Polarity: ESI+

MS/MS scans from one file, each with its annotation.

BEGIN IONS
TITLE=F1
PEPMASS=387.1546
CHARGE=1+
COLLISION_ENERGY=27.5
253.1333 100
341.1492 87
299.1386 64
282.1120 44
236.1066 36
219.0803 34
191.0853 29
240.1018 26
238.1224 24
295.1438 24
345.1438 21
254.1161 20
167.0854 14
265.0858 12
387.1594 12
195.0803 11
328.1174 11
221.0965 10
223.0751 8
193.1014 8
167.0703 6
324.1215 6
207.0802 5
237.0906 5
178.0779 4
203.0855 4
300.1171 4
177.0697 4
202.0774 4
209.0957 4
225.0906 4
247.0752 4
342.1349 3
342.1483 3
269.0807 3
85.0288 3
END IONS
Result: Ion C20H23N2O6+, likely [M+H]+ of C20H22N2O6; structure open. Likely class: Carboxylic acids and derivatives.
Assigned peaks: 167.0703 = C9H11O3+; 167.0854 = C13H11+; 191.0853 = C15H11+; 193.1014 = C15H13+; 195.0803 = C14H11O+; 203.0855 = C16H11+; 207.0802 = C15H11O+; 219.0803 = C16H11O+; 221.0965 = C16H13O+; 223.0751 = C15H11O2+; 236.1066 = C16H14NO+; 237.0906 = C16H13O2+; 238.1224 = C16H16NO+; 240.1018 = C15H14NO2+; 253.1333 = C16H17N2O+; 265.0858 = C17H13O3+; 282.1120 = C17H16NO3+; 295.1438 = C18H19N2O2+ (loss of C2H4O4); 299.1386 = C17H19N2O3+ (loss of C3H4O3); 328.1174 = C18H18NO5+ (loss of C2H5NO); 341.1492 = C19H21N2O4+ (loss of CH2O2); 345.1438 = C18H21N2O5+ (loss of C2H2O); 387.1594 = C20H23N2O6+ (precursor)

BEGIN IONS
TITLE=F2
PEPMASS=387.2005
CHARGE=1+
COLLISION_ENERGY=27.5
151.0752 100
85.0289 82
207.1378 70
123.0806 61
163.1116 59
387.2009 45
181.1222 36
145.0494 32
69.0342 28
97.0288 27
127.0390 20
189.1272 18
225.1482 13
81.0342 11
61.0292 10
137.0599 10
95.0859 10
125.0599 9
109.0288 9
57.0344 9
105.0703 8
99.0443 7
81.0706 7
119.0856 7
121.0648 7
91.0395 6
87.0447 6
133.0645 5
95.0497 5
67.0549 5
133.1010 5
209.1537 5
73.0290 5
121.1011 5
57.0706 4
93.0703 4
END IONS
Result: Ion formula C19H31O8+; adduct and structure open.
Assigned peaks: 57.0344 = C3H5O+; 57.0706 = C4H9+; 61.0292 = C2H5O2+; 67.0549 = C5H7+; 69.0342 = C4H5O+; 73.0290 = C3H5O2+; 81.0342 = C5H5O+; 81.0706 = C6H9+; 85.0289 = C4H5O2+; 87.0447 = C4H7O2+; 91.0395 = C3H7O3+; 93.0703 = C7H9+; 95.0497 = C6H7O+; 95.0859 = C7H11+; 97.0288 = C5H5O2+; 99.0443 = C5H7O2+; 105.0703 = C8H9+; 109.0288 = C6H5O2+; 119.0856 = C9H11+; 121.0648 = C8H9O+; 121.1011 = C9H13+; 123.0806 = C8H11O+; 125.0599 = C7H9O2+; 127.0390 = C6H7O3+; 133.0645 = C9H9O+; 133.1010 = C10H13+; 137.0599 = C8H9O2+; 145.0494 = C6H9O4+; 151.0752 = C9H11O2+; 163.1116 = C11H15O+; 181.1222 = C11H17O2+; 189.1272 = C13H17O+; 207.1378 = C13H19O2+; 209.1537 = C13H21O2+; 225.1482 = C13H21O3+; 387.2009 = C19H31O8+ (precursor)

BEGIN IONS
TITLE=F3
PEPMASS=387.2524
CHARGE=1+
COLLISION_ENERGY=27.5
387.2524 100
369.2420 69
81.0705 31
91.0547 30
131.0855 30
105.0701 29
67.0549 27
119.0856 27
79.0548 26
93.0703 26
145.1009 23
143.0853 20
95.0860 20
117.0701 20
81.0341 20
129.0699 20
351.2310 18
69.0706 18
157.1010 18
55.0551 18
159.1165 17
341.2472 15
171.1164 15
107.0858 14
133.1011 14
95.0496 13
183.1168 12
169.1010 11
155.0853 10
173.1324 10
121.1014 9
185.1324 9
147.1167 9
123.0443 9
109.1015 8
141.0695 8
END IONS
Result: Ion formula C24H35O4+; adduct and structure open.
Assigned peaks: 55.0551 = C4H7+; 67.0549 = C5H7+; 69.0706 = C5H9+; 79.0548 = C6H7+; 81.0341 = C5H5O+; 81.0705 = C6H9+; 91.0547 = C7H7+; 93.0703 = C7H9+; 95.0496 = C6H7O+; 95.0860 = C7H11+; 105.0701 = C8H9+; 107.0858 = C8H11+; 109.1015 = C8H13+; 117.0701 = C9H9+; 119.0856 = C9H11+; 121.1014 = C9H13+; 123.0443 = C7H7O2+; 129.0699 = C10H9+; 131.0855 = C10H11+; 133.1011 = C10H13+; 141.0695 = C11H9+; 143.0853 = C11H11+; 145.1009 = C11H13+; 147.1167 = C11H15+; 155.0853 = C12H11+; 157.1010 = C12H13+; 159.1165 = C12H15+; 169.1010 = C13H13+; 171.1164 = C13H15+; 173.1324 = C13H17+; 183.1168 = C14H15+; 185.1324 = C14H17+; 341.2472 = C23H33O2+ (loss of CH2O2); 351.2310 = C24H31O2+ (loss of 2 H2O); 369.2420 = C24H33O3+ (loss of H2O); 387.2524 = C24H35O4+ (precursor)

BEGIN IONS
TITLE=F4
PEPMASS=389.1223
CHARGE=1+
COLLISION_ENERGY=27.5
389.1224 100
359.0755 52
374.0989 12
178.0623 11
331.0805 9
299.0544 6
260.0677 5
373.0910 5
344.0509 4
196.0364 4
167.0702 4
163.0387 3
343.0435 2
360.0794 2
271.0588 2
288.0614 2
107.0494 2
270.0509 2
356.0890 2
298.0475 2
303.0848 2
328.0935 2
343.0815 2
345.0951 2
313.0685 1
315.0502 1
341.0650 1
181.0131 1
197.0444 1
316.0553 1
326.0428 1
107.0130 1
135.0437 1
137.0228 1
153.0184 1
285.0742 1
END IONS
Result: Ion C20H21O8+, likely [M+H]+ of C20H20O8; structure open.
Assigned peaks: 163.0387 = C9H7O3+; 167.0702 = C9H11O3+; 178.0623 = C10H10O3+•; 299.0544 = C16H11O6+ (loss of C4H10O2); 331.0805 = C17H15O7+ (loss of C3H6O); 359.0755 = C18H15O8+ (loss of C2H6); 373.0910 = C19H17O8+ (loss of CH4); 374.0989 = C19H18O8+•; 389.1224 = C20H21O8+ (precursor)

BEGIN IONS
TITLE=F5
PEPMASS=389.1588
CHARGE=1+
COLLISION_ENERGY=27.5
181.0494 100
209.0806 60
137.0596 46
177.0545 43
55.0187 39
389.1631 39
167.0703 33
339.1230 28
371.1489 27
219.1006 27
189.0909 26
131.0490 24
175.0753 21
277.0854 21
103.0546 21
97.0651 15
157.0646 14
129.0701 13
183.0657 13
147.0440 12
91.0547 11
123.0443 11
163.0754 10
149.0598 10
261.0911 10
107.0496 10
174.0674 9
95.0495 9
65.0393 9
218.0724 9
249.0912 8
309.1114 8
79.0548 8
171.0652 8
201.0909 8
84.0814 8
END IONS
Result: Ion formula C21H25O7+; adduct and structure open. Likely class: Furanoid lignans.
Assigned peaks: 55.0187 = C3H3O+; 65.0393 = C5H5+; 79.0548 = C6H7+; 91.0547 = C7H7+; 95.0495 = C6H7O+; 97.0651 = C6H9O+; 103.0546 = C8H7+; 107.0496 = C7H7O+; 123.0443 = C7H7O2+; 129.0701 = C10H9+; 131.0490 = C9H7O+; 137.0596 = C8H9O2+; 147.0440 = C9H7O2+; 149.0598 = C9H9O2+; 157.0646 = C11H9O+; 163.0754 = C10H11O2+; 167.0703 = C9H11O3+; 171.0652 = C8H11O4+; 175.0753 = C11H11O2+; 177.0545 = C10H9O3+; 181.0494 = C9H9O4+; 183.0657 = C9H11O4+; 189.0909 = C12H13O2+; 201.0909 = C13H13O2+; 209.0806 = C11H13O4+; 219.1006 = C13H15O3+; 261.0911 = C18H13O2+; 277.0854 = C18H13O3+; 309.1114 = C19H17O4+ (loss of C2H8O3); 339.1230 = C20H19O5+ (loss of CH6O2); 371.1489 = C21H23O6+ (loss of H2O); 389.1631 = C21H25O7+ (precursor)

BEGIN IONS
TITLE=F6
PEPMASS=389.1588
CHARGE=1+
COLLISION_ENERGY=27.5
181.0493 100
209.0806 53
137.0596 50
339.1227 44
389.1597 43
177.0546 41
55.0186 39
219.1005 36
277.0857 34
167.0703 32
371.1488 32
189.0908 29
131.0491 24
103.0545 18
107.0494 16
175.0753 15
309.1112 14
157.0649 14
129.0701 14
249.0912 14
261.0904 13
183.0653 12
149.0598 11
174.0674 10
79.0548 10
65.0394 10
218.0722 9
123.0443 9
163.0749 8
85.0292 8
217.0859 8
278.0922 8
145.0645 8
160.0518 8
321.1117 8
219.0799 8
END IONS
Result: Ion formula C21H25O7+; adduct and structure open. Likely class: Furanoid lignans.
Assigned peaks: 55.0186 = C3H3O+; 65.0394 = C5H5+; 79.0548 = C6H7+; 85.0292 = C4H5O2+; 103.0545 = C8H7+; 107.0494 = C7H7O+; 123.0443 = C7H7O2+; 129.0701 = C10H9+; 131.0491 = C9H7O+; 137.0596 = C8H9O2+; 145.0645 = C10H9O+; 149.0598 = C9H9O2+; 157.0649 = C11H9O+; 163.0749 = C10H11O2+; 167.0703 = C9H11O3+; 174.0674 = C11H10O2+•; 175.0753 = C11H11O2+; 177.0546 = C10H9O3+; 181.0493 = C9H9O4+; 183.0653 = C9H11O4+; 189.0908 = C12H13O2+; 209.0806 = C11H13O4+; 217.0859 = C13H13O3+; 219.1005 = C13H15O3+; 261.0904 = C18H13O2+; 277.0857 = C18H13O3+; 309.1112 = C19H17O4+ (loss of C2H8O3); 321.1117 = C20H17O4+ (loss of CH8O3); 339.1227 = C20H19O5+ (loss of CH6O2); 371.1488 = C21H23O6+ (loss of H2O); 389.1597 = C21H25O7+ (precursor)

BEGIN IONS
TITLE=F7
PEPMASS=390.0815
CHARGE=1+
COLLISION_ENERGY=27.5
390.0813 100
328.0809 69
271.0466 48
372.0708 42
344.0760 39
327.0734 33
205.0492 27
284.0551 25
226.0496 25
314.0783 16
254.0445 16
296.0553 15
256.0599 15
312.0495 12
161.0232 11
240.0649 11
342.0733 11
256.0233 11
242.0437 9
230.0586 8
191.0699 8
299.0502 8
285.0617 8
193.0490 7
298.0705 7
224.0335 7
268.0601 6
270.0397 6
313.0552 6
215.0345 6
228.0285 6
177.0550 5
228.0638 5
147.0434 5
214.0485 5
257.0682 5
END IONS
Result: Ion formula probably C18H16NO9+.
Assigned peaks: 147.0434 = C9H7O2+; 161.0232 = C9H5O3+; 177.0550 = C10H9O3+; 191.0699 = C11H11O3+; 193.0490 = C10H9O4+; 205.0492 = C11H9O4+; 215.0345 = C12H7O4+; 226.0496 = C13H8NO3+; 240.0649 = C14H10NO3+; 242.0437 = C13H8NO4+; 254.0445 = C14H8NO4+; 256.0599 = C14H10NO4+; 268.0601 = C15H10NO4+; 270.0397 = C14H8NO5+; 271.0466 = C14H9NO5+•; 284.0551 = C15H10NO5+; 296.0553 = C16H10NO5+ (loss of C2H6O4); 298.0705 = C16H12NO5+ (loss of C2H4O4); 312.0495 = C16H10NO6+ (loss of C2H6O3); 314.0783 = C17H14O6+•; 327.0734 = C17H13NO6+•; 328.0809 = C17H14NO6+ (loss of CH2O3); 344.0760 = C17H14NO7+ (loss of CH2O2); 372.0708 = C18H14NO8+ (loss of H2O); 390.0813 = C18H16NO9+ (precursor)

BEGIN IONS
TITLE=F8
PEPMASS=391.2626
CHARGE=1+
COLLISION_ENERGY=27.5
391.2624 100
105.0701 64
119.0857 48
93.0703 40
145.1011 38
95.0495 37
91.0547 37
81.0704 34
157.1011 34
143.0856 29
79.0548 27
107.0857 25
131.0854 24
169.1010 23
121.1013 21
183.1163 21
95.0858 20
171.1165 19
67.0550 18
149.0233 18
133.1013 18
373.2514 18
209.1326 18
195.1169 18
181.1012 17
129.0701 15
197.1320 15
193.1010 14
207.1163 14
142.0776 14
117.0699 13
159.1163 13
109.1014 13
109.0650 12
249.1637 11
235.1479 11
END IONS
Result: Ion formula probably C27H35O2+.
Assigned peaks: 67.0550 = C5H7+; 79.0548 = C6H7+; 81.0704 = C6H9+; 91.0547 = C7H7+; 93.0703 = C7H9+; 95.0495 = C6H7O+; 95.0858 = C7H11+; 105.0701 = C8H9+; 107.0857 = C8H11+; 109.0650 = C7H9O+; 109.1014 = C8H13+; 117.0699 = C9H9+; 119.0857 = C9H11+; 121.1013 = C9H13+; 129.0701 = C10H9+; 131.0854 = C10H11+; 133.1013 = C10H13+; 142.0776 = C11H10+•; 143.0856 = C11H11+; 145.1011 = C11H13+; 157.1011 = C12H13+; 159.1163 = C12H15+; 169.1010 = C13H13+; 171.1165 = C13H15+; 181.1012 = C14H13+; 183.1163 = C14H15+; 193.1010 = C15H13+; 195.1169 = C15H15+; 197.1320 = C15H17+; 207.1163 = C16H15+; 209.1326 = C16H17+; 235.1479 = C18H19+; 249.1637 = C19H21+; 373.2514 = C27H33O+ (loss of H2O); 391.2624 = C27H35O2+ (precursor)

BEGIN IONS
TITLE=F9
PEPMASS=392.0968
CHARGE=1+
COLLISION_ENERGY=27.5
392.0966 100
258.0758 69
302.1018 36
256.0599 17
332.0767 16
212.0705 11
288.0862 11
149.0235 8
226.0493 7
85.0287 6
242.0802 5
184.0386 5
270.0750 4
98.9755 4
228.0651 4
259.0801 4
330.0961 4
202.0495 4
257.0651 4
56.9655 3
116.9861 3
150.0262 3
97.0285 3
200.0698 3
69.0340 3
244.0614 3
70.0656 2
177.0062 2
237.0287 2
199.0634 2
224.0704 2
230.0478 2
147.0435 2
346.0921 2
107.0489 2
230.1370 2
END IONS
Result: Ion formula probably C18H18NO9+.
Assigned peaks: 85.0287 = C4H5O2+; 97.0285 = C5H5O2+; 149.0235 = C8H5O3+; 184.0386 = C11H6NO2+; 200.0698 = C12H10NO2+; 202.0495 = C11H8NO3+; 212.0705 = C13H10NO2+; 226.0493 = C13H8NO3+; 228.0651 = C13H10NO3+; 242.0802 = C14H12NO3+; 256.0599 = C14H10NO4+; 258.0758 = C14H12NO4+; 270.0750 = C15H12NO4+; 288.0862 = C15H14NO5+; 302.1018 = C16H16NO5+ (loss of C2H2O4); 330.0961 = C17H16NO6+ (loss of CH2O3); 332.0767 = C16H14NO7+ (loss of C2H4O2); 392.0966 = C18H18NO9+ (precursor)

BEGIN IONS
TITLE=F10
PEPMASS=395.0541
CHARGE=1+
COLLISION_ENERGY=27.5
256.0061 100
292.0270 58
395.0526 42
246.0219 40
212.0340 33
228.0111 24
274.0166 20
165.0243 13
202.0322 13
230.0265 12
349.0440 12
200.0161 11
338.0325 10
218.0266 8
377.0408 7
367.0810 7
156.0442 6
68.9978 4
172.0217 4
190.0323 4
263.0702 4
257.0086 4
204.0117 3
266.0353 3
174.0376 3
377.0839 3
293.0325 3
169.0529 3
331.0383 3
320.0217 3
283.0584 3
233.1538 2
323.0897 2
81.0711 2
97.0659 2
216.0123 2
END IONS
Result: C16H15N2O8S+ fits the precursor and fragments; [M+H]+ of C16H14N2O8S. Structure not assigned.
Assigned peaks: 68.9978 = C3HO2+; 156.0442 = C10H6NO+; 165.0243 = C8H7NOS+•; 172.0217 = C10H6NS+; 190.0323 = C10H8NOS+; 200.0161 = C11H6NOS+; 202.0322 = C11H8NOS+; 218.0266 = C11H8NO2S+; 230.0265 = C12H8NO2S+; 246.0219 = C12H8NO3S+; 274.0166 = C13H8NO4S+; 292.0270 = C13H10NO5S+; 338.0325 = C14H12NO7S+ (loss of C2H3NO); 395.0526 = C16H15N2O8S+ (precursor)

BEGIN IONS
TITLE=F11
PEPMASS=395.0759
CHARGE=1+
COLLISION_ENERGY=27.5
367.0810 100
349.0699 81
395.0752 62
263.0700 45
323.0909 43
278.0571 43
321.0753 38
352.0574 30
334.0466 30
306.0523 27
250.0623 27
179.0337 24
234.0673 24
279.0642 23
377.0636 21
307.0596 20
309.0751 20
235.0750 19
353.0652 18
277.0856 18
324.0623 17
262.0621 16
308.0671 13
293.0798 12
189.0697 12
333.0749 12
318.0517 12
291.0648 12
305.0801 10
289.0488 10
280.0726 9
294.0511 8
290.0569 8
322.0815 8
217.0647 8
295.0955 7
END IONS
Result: Ion formula C21H15O8+; adduct and structure open.
Assigned peaks: 179.0337 = C9H7O4+; 189.0697 = C15H9+; 217.0647 = C16H9O+; 234.0673 = C16H10O2+•; 235.0750 = C16H11O2+; 250.0623 = C16H10O3+•; 262.0621 = C17H10O3+•; 263.0700 = C17H11O3+; 277.0856 = C18H13O3+; 278.0571 = C17H10O4+•; 279.0642 = C17H11O4+; 291.0648 = C18H11O4+; 293.0798 = C18H13O4+; 295.0955 = C18H15O4+ (loss of C3O4); 305.0801 = C19H13O4+ (loss of C2H2O4); 306.0523 = C18H10O5+•; 307.0596 = C18H11O5+ (loss of C3H4O3); 308.0671 = C18H12O5+•; 309.0751 = C18H13O5+ (loss of C3H2O3); 318.0517 = C19H10O5+•; 321.0753 = C19H13O5+ (loss of C2H2O3); 323.0909 = C19H15O5+ (loss of C2O3); 324.0623 = C18H12O6+•; 333.0749 = C20H13O5+ (loss of CH2O3); 334.0466 = C19H10O6+•; 349.0699 = C20H13O6+ (loss of CH2O2); 352.0574 = C19H12O7+•; 353.0652 = C19H13O7+ (loss of C2H2O); 367.0810 = C20H15O7+ (loss of CO); 395.0752 = C21H15O8+ (precursor)

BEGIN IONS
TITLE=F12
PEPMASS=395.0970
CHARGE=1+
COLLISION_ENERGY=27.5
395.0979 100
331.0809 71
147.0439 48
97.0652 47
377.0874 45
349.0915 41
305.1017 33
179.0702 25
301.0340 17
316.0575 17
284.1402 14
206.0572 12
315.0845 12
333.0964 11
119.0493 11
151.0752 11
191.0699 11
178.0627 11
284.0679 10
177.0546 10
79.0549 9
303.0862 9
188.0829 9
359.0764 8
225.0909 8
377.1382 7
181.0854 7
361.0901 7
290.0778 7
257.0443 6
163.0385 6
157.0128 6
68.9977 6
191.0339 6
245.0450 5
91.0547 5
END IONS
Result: Ion C18H19O10+, likely [M+H]+ of C18H18O10; structure open.
Assigned peaks: 68.9977 = C3HO2+; 79.0549 = C6H7+; 91.0547 = C7H7+; 97.0652 = C6H9O+; 119.0493 = C8H7O+; 147.0439 = C9H7O2+; 151.0752 = C9H11O2+; 157.0128 = C6H5O5+; 163.0385 = C9H7O3+; 177.0546 = C10H9O3+; 178.0627 = C10H10O3+•; 179.0702 = C10H11O3+; 181.0854 = C10H13O3+; 188.0829 = C12H12O2+•; 191.0339 = C10H7O4+; 191.0699 = C11H11O3+; 206.0572 = C11H10O4+•; 225.0909 = C15H13O2+; 245.0450 = C13H9O5+; 257.0443 = C14H9O5+; 284.0679 = C16H12O5+•; 301.0340 = C15H9O7+ (loss of C3H10O3); 303.0862 = C16H15O6+ (loss of C2H4O4); 305.1017 = C16H17O6+ (loss of C2H2O4); 316.0575 = C16H12O7+•; 331.0809 = C17H15O7+ (loss of CH2O2 + H2O); 333.0964 = C17H17O7+ (loss of CH2O3); 349.0915 = C17H17O8+ (loss of CH2O2); 359.0764 = C18H15O8+ (loss of 2 H2O); 377.0874 = C18H17O9+ (loss of H2O); 395.0979 = C18H19O10+ (precursor)

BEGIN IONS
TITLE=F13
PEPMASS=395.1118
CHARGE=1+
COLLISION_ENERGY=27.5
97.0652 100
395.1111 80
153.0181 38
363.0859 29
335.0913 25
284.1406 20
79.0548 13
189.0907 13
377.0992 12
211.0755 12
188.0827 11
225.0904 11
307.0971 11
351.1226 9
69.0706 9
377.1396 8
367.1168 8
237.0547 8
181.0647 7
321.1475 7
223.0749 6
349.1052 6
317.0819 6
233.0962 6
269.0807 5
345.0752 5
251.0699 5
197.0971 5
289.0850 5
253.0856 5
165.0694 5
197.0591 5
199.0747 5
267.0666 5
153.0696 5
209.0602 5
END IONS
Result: Ion formula probably C22H19O7+.
Assigned peaks: 69.0706 = C5H9+; 79.0548 = C6H7+; 97.0652 = C6H9O+; 153.0181 = C7H5O4+; 153.0696 = C12H9+; 165.0694 = C13H9+; 181.0647 = C13H9O+; 188.0827 = C12H12O2+•; 189.0907 = C12H13O2+; 197.0591 = C13H9O2+; 199.0747 = C13H11O2+; 209.0602 = C14H9O2+; 211.0755 = C14H11O2+; 223.0749 = C15H11O2+; 225.0904 = C15H13O2+; 233.0962 = C17H13O+; 237.0547 = C15H9O3+; 251.0699 = C16H11O3+; 253.0856 = C16H13O3+; 269.0807 = C16H13O4+; 289.0850 = C19H13O3+; 307.0971 = C19H15O4+ (loss of C3H4O3); 317.0819 = C20H13O4+ (loss of C2H6O3); 335.0913 = C20H15O5+ (loss of C2H4O2); 345.0752 = C21H13O5+ (loss of CH6O2); 351.1226 = C21H19O5+ (loss of CO2); 363.0859 = C21H15O6+ (loss of CH4O); 367.1168 = C21H19O6+ (loss of CO); 395.1111 = C22H19O7+ (precursor)

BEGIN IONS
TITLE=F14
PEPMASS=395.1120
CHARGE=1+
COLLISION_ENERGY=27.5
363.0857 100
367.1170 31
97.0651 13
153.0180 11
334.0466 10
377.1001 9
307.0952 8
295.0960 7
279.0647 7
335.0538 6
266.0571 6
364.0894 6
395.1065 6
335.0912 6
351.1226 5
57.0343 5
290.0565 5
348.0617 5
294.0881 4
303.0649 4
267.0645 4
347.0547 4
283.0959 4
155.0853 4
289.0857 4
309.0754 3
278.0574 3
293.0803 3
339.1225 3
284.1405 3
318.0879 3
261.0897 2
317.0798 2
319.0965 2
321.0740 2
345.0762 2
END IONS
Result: Ion formula C22H19O7+; adduct and structure open.
Assigned peaks: 57.0343 = C3H5O+; 97.0651 = C6H9O+; 153.0180 = C7H5O4+; 267.0645 = C16H11O4+; 279.0647 = C17H11O4+; 295.0960 = C18H15O4+; 303.0649 = C19H11O4+ (loss of C3H8O3); 335.0538 = C19H11O6+ (loss of C3H8O); 335.0912 = C20H15O5+ (loss of C2H4O2); 347.0547 = C20H11O6+ (loss of C2H8O); 351.1226 = C21H19O5+ (loss of CO2); 363.0857 = C21H15O6+ (loss of CH4O); 367.1170 = C21H19O6+ (loss of CO)

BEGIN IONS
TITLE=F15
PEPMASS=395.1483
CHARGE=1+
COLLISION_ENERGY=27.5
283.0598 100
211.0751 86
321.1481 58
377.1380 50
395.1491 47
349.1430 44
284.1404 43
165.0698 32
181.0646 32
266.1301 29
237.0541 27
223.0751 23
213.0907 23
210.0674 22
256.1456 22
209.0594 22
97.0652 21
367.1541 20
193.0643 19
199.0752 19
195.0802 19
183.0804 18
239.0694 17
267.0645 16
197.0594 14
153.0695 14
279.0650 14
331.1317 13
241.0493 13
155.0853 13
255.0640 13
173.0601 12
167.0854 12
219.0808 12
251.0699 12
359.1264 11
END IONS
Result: Ion formula C23H23O6+; adduct and structure open.
Assigned peaks: 97.0652 = C6H9O+; 153.0695 = C12H9+; 155.0853 = C12H11+; 165.0698 = C13H9+; 167.0854 = C13H11+; 173.0601 = C11H9O2+; 181.0646 = C13H9O+; 183.0804 = C13H11O+; 193.0643 = C14H9O+; 195.0802 = C14H11O+; 197.0594 = C13H9O2+; 199.0752 = C13H11O2+; 209.0594 = C14H9O2+; 210.0674 = C14H10O2+•; 211.0751 = C14H11O2+; 213.0907 = C14H13O2+; 219.0808 = C16H11O+; 223.0751 = C15H11O2+; 237.0541 = C15H9O3+; 239.0694 = C15H11O3+; 241.0493 = C14H9O4+; 251.0699 = C16H11O3+; 256.1456 = C17H20O2+•; 266.1301 = C18H18O2+•; 267.0645 = C16H11O4+; 279.0650 = C17H11O4+; 283.0598 = C16H11O5+; 284.1404 = C18H20O3+•; 321.1481 = C21H21O3+ (loss of C2H2O3); 331.1317 = C22H19O3+ (loss of CH2O2 + H2O); 349.1430 = C22H21O4+ (loss of CH2O2); 359.1264 = C23H19O4+ (loss of 2 H2O); 367.1541 = C22H23O5+ (loss of CO); 377.1380 = C23H21O5+ (loss of H2O); 395.1491 = C23H23O6+ (precursor)

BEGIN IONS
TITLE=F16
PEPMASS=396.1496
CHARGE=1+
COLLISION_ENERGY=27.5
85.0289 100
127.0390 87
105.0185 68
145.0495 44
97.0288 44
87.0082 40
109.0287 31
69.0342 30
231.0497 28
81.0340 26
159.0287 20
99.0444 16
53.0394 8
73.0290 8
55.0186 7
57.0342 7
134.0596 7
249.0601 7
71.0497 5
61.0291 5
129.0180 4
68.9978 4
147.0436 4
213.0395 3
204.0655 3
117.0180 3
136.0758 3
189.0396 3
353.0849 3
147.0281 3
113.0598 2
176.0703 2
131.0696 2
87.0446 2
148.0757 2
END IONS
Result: Ion C15H26NO11+, likely [M+NH4]+ of C15H22O11; structure open.
Assigned peaks: 53.0394 = C4H5+; 55.0186 = C3H3O+; 57.0342 = C3H5O+; 61.0291 = C2H5O2+; 69.0342 = C4H5O+; 71.0497 = C4H7O+; 73.0290 = C3H5O2+; 81.0340 = C5H5O+; 85.0289 = C4H5O2+; 87.0082 = C3H3O3+; 97.0288 = C5H5O2+; 99.0444 = C5H7O2+; 105.0185 = C3H5O4+; 109.0287 = C6H5O2+; 127.0390 = C6H7O3+; 145.0495 = C6H9O4+; 159.0287 = C6H7O5+; 231.0497 = C9H11O7+; 249.0601 = C9H13O8+

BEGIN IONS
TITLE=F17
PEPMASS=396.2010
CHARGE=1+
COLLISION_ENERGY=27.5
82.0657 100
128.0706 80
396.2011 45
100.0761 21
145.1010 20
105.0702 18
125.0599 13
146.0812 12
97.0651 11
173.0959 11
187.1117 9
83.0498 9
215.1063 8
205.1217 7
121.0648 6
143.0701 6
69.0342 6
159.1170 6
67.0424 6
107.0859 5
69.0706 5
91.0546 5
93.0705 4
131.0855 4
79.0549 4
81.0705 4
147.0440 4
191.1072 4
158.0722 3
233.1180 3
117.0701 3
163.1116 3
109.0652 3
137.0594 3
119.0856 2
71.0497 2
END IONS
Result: Ion formula C20H30NO7+; adduct and structure open.
Assigned peaks: 69.0342 = C4H5O+; 69.0706 = C5H9+; 79.0549 = C6H7+; 82.0657 = C5H8N+; 83.0498 = C5H7O+; 91.0546 = C7H7+; 93.0705 = C7H9+; 97.0651 = C6H9O+; 100.0761 = C5H10NO+; 105.0702 = C8H9+; 107.0859 = C8H11+; 121.0648 = C8H9O+; 125.0599 = C7H9O2+; 128.0706 = C6H10NO2+; 131.0855 = C10H11+; 143.0701 = C7H11O3+; 145.1010 = C11H13+; 146.0812 = C6H12NO3+; 159.1170 = C12H15+; 173.0959 = C12H13O+; 187.1117 = C13H15O+; 205.1217 = C13H17O2+; 215.1063 = C14H15O2+; 396.2011 = C20H30NO7+ (precursor)

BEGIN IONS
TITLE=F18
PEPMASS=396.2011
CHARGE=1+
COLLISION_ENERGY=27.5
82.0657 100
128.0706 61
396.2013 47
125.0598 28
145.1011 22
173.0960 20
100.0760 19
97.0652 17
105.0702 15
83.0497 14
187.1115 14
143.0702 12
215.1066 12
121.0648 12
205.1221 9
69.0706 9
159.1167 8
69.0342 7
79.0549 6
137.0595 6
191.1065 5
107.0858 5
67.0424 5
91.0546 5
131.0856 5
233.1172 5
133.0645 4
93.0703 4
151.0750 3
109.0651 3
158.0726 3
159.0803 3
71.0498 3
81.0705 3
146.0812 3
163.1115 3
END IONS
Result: Ion formula C20H30NO7+; adduct and structure open.
Assigned peaks: 69.0342 = C4H5O+; 69.0706 = C5H9+; 79.0549 = C6H7+; 82.0657 = C5H8N+; 83.0497 = C5H7O+; 91.0546 = C7H7+; 97.0652 = C6H9O+; 100.0760 = C5H10NO+; 105.0702 = C8H9+; 107.0858 = C8H11+; 121.0648 = C8H9O+; 125.0598 = C7H9O2+; 128.0706 = C6H10NO2+; 131.0856 = C10H11+; 137.0595 = C8H9O2+; 143.0702 = C7H11O3+; 145.1011 = C11H13+; 159.1167 = C12H15+; 173.0960 = C12H13O+; 187.1115 = C13H15O+; 191.1065 = C12H15O2+; 205.1221 = C13H17O2+; 215.1066 = C14H15O2+; 233.1172 = C14H17O3+; 396.2013 = C20H30NO7+ (precursor)
